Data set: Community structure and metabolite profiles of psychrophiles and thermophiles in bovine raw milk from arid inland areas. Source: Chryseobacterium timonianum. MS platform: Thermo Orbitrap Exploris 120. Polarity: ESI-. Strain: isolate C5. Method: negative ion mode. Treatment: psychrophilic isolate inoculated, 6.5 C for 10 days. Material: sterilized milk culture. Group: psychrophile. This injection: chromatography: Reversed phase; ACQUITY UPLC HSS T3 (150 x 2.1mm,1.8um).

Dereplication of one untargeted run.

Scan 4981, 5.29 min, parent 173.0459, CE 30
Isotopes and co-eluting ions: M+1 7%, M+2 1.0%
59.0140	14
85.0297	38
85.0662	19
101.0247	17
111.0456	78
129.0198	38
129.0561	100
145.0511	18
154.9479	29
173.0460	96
Main product ions: 129.0561 C6H9O3-, 129.0198 C5H5O4-, 111.0456 C6H7O2-, 85.0297 C4H5O2-. Ion C7H9O5-, likely [M-H]- of C7H10O5; structure open. Estimated probability 0.99.
Chance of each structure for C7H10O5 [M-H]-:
  0.30 2-Oxoheptanedioic acid, O=C(O)CCCCC(=O)C(=O)O
  0.05 C=C(C(=O)O)C(O)CCC(=O)O (in silico)
  0.04 2-(2-oxoethyl)pentanedioic acid, O=CCC(CCC(=O)O)C(=O)O
  0.03 O=C(O)CCC1OC(=O)CC1O (in silico)
  0.58 something else

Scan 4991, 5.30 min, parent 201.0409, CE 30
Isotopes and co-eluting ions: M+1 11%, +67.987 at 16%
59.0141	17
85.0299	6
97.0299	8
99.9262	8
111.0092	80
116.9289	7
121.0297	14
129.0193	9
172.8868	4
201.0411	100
Ion formula C8H9O6-; adduct and structure open. Estimated probability 1.00.

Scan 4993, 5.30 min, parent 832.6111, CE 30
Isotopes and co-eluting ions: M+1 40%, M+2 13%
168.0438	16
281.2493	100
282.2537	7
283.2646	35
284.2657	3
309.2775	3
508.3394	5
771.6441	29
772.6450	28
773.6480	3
Main product ions: 283.2646 C18H35O2-, 281.2493 C18H33O2-. [M+HCOO]- of PC 36:1, C44H86NO8P. Estimated probability 0.98.

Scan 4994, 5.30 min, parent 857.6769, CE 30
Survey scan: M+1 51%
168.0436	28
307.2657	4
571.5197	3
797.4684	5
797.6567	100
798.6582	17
Main product ions: 797.6567 C46H90N2O6P-, 307.2657 C20H35O2-, 168.0436 C4H11NO4P-. Lipid: SM 42:2;O2 (C47H93N2O6P, [M+HCOO]-). Sum composition; the individual chains are not resolved.

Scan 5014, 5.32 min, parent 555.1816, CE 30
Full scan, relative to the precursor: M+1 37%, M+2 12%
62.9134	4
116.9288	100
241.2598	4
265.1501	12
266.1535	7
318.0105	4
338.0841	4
Not annotated.

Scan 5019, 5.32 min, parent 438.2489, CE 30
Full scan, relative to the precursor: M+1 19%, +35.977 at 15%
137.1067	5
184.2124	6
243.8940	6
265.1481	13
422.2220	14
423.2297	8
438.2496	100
Not annotated.

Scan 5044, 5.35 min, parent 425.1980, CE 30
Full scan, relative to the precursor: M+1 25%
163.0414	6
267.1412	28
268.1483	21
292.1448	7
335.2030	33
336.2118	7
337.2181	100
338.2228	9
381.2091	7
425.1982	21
Ion C25H29O6-, likely [M-H]- of C25H30O6; structure open. Likely class: Benzene and substituted derivatives. Estimated probability 0.95.

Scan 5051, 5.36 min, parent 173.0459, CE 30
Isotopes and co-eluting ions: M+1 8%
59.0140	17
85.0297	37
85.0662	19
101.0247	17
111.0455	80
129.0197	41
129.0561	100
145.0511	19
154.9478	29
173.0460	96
Peaks explained: 129.0561 C6H9O3-, 129.0197 C5H5O4-, 111.0455 C6H7O2-, 85.0297 C4H5O2-. Ion formula C7H9O5-; adduct and structure open. Estimated probability 1.00.

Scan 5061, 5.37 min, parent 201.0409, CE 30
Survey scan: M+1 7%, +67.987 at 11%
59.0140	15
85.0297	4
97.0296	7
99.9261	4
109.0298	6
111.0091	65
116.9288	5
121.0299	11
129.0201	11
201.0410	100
Main product ions: 129.0201 C5H5O4-, 121.0299 C7H5O2-, 111.0091 C5H3O3-, 109.0298 C6H5O2-, 97.0296 C5H5O2-, 59.0140 C2H3O2-. Ion formula C8H9O6-; adduct and structure open. Estimated probability 1.00.

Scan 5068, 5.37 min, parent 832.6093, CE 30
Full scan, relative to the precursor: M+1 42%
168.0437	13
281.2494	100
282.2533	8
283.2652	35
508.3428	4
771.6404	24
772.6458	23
[M+HCOO]- of PC 36:1, C44H86NO8P. Estimated probability 0.98.

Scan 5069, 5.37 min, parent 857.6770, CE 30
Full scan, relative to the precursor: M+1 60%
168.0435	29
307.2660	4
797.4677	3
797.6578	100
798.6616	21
Lipid: SM 42:2;O2 (C47H93N2O6P, [M+HCOO]-).

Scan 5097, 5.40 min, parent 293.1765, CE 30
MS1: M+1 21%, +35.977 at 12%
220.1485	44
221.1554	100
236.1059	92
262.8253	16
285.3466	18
Ion formula C17H25O4-; adduct and structure open. Likely class: Prenol lipids. Estimated probability 1.00.

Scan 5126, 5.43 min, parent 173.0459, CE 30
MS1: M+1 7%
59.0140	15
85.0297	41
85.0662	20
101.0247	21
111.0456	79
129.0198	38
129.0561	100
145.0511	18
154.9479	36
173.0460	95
Ion formula C7H9O5-; adduct and structure open. Estimated probability 1.00.

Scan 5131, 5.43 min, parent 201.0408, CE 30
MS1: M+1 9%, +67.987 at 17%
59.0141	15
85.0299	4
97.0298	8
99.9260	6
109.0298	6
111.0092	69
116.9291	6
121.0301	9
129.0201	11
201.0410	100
Assigned ions: 111.0092 C5H3O3-, 59.0141 C2H3O2-. Ion formula C8H9O6-; adduct and structure open. Estimated probability 1.00.

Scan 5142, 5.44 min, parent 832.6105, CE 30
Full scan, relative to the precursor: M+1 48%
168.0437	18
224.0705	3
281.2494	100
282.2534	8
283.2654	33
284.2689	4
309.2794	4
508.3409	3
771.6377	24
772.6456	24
[M+HCOO]- of PC 36:1, C44H86NO8P. Estimated probability 0.98.

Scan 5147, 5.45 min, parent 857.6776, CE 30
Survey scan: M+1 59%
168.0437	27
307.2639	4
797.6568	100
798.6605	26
[M+HCOO]- of SM 42:2;O2, C47H93N2O6P (rule-based lipid annotation). Only the total of carbons and double bonds is known.

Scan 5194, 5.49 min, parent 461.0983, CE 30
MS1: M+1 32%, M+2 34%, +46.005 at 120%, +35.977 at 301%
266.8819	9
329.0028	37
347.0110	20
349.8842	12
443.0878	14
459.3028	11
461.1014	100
Unknown.

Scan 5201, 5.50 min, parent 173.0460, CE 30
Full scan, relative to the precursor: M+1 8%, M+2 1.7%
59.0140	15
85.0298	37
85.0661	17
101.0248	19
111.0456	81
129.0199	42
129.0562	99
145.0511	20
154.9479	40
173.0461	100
Main product ions: 129.0562 C6H9O3-, 111.0456 C6H7O2-. Ion formula C7H9O5-; adduct and structure open. Estimated probability 1.00.

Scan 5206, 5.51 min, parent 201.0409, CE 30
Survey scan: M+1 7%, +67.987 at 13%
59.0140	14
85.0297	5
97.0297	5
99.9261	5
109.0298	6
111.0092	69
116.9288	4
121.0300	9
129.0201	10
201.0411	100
Assigned ions: 129.0201 C5H5O4-, 121.0300 C7H5O2-, 111.0092 C5H3O3-, 109.0298 C6H5O2-, 85.0297 C4H5O2-, 59.0140 C2H3O2-. Ion formula C8H9O6-; adduct and structure open. Estimated probability 1.00.

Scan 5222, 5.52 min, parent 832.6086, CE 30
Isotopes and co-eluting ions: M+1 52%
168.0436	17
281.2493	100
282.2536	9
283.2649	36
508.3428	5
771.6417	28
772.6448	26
Fragments: 508.3428 C25H51NO7P-, 283.2649 C18H35O2-, 281.2493 C18H33O2-, 168.0436 C4H11NO4P-. [M+HCOO]- of PC 36:1, C44H86NO8P. Estimated probability 0.98.
